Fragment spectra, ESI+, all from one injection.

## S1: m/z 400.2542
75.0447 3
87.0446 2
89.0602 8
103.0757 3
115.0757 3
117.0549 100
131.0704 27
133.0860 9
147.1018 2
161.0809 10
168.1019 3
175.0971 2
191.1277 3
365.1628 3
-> Likely formula C17H34O9 ([M+NH4]+, ion C17H38NO9+). Confidence 0.99. Eluted at 5.1 min.
Peaks:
89.0602 C4H9O2+
117.0549 C5H9O3+
131.0704 C6H11O3+
133.0860 C6H13O3+
161.0809 C7H13O4+

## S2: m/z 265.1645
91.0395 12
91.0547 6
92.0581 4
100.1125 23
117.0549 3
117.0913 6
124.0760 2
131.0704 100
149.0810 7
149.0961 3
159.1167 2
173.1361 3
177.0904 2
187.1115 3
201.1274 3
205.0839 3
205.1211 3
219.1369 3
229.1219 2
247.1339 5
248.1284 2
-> Likely formula C12H24O6 ([M+H]+, ion C12H25O6+). Confidence 0.93. Eluted at 5.0 min.
Peaks:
91.0395 C3H7O3+
91.0547 C7H7+
117.0913 C6H13O2+
131.0704 C6H11O3+
149.0810 C6H13O4+

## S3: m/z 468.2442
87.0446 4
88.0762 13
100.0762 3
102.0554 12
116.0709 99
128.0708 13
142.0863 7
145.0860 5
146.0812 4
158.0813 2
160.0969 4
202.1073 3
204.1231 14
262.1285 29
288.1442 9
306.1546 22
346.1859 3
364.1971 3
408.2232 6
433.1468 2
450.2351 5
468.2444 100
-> Best ion formula, uncertain: C20H38NO11+. Confidence 0.75. Eluted at 5.1 min.
Peaks:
87.0446 C4H7O2+
88.0762 C4H10NO+
102.0554 C4H8NO2+
116.0709 C5H10NO2+
128.0708 C6H10NO2+
142.0863 C7H12NO2+
145.0860 C7H13O3+
146.0812 C6H12NO3+
204.1231 C9H18NO4+
262.1285 C11H20NO6+
288.1442 C13H22NO6+
306.1546 C13H24NO7+
408.2232 C18H34NO9+ loss of C2H4O2
450.2351 C20H36NO10+ loss of H2O
468.2444 precursor

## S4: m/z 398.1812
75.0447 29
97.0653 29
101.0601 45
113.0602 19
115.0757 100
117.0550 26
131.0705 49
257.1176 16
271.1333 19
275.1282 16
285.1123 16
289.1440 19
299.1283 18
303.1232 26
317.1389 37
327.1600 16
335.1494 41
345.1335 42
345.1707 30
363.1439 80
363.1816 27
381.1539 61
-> Likely formula C19H24O8 ([M+NH4]+, ion C19H28NO8+). Confidence 0.98. Eluted at 5.2 min.
Peaks:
75.0447 C3H7O2+
97.0653 C6H9O+
101.0601 C5H9O2+
113.0602 C6H9O2+
115.0757 C6H11O2+
117.0550 C5H9O3+
131.0705 C6H11O3+
257.1176 C16H17O3+
271.1333 C17H19O3+
275.1282 C16H19O4+
285.1123 C17H17O4+
289.1440 C17H21O4+
299.1283 C18H19O4+ loss of CH9NO4
303.1232 C17H19O5+ loss of C2H9NO3
317.1389 C18H21O5+ loss of CH7NO3
335.1494 C18H23O6+ loss of CH5NO2
345.1335 C19H21O6+ loss of 2 H2O + NH3
363.1439 C19H23O7+ loss of H2O + NH3
381.1539 C19H25O8+ loss of NH3

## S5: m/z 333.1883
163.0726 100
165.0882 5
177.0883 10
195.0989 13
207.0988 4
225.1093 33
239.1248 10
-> Likely formula C12H24N6O5 ([M+H]+, ion C12H25N6O5+). Confidence 0.98. Eluted at 5.1 min.
Peaks:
195.0989 C6H15N2O5+
207.0988 C7H15N2O5+
239.1248 C9H15N6O2+ loss of C3H10O3
Chance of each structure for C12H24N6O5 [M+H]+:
COCN(COC)c1nc(NCO)nc(N(COC)COC)n1, p=0.47
COCNc1nc(N(CO)COC)nc(N(COC)COC)n1, p=0.30
something else, p=0.23

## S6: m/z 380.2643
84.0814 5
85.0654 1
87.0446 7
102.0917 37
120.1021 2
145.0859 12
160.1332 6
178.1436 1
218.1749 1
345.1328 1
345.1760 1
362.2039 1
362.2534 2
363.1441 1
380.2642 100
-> Best ion formula, uncertain: C18H38NO7+. Confidence 0.77. Eluted at 5.0 min.
Peaks:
84.0814 C5H10N+
87.0446 C4H7O2+
102.0917 C5H12NO+
120.1021 C5H14NO2+
145.0859 C7H13O3+
160.1332 C8H18NO2+
178.1436 C8H20NO3+
362.2534 C18H36NO6+ loss of H2O
380.2642 precursor

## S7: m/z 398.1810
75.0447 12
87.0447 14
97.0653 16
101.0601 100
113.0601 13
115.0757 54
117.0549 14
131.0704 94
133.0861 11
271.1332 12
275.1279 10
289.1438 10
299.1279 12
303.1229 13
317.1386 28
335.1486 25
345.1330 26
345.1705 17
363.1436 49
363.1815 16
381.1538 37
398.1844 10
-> Likely formula C19H24O8 ([M+NH4]+, ion C19H28NO8+). Confidence 0.96. Eluted at 5.0 min.
Peaks:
75.0447 C3H7O2+
87.0447 C4H7O2+
97.0653 C6H9O+
101.0601 C5H9O2+
113.0601 C6H9O2+
115.0757 C6H11O2+
117.0549 C5H9O3+
131.0704 C6H11O3+
133.0861 C6H13O3+
271.1332 C17H19O3+
275.1279 C16H19O4+
289.1438 C17H21O4+
299.1279 C18H19O4+ loss of CH9NO4
303.1229 C17H19O5+ loss of C2H9NO3
317.1386 C18H21O5+ loss of CH7NO3
335.1486 C18H23O6+ loss of CH5NO2
345.1330 C19H21O6+ loss of 2 H2O + NH3
363.1436 C19H23O7+ loss of H2O + NH3
398.1844 precursor

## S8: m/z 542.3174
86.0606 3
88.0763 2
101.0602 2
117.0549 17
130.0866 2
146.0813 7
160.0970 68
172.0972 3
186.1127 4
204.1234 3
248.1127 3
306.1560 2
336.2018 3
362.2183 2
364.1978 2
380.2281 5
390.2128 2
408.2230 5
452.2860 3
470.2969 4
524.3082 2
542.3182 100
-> Best ion formula, uncertain: C24H48NO12+. Confidence 0.75. Eluted at 5.1 min.
Peaks:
86.0606 C4H8NO+
117.0549 C5H9O3+
146.0813 C6H12NO3+
160.0970 C7H14NO3+
172.0972 C8H14NO3+
186.1127 C9H16NO3+
204.1234 C9H18NO4+
248.1127 C10H18NO6+
336.2018 C15H30NO7+
380.2281 C17H34NO8+
408.2230 C18H34NO9+
470.2969 C21H44NO10+ loss of C3H4O2
542.3182 precursor

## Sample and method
Source given for the study: environmental samples
Acquired on: Q Exactive
Preparation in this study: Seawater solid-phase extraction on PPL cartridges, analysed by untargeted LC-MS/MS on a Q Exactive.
Material: coastal sea water DOM
Extract: PPL solid-phase extraction
Title: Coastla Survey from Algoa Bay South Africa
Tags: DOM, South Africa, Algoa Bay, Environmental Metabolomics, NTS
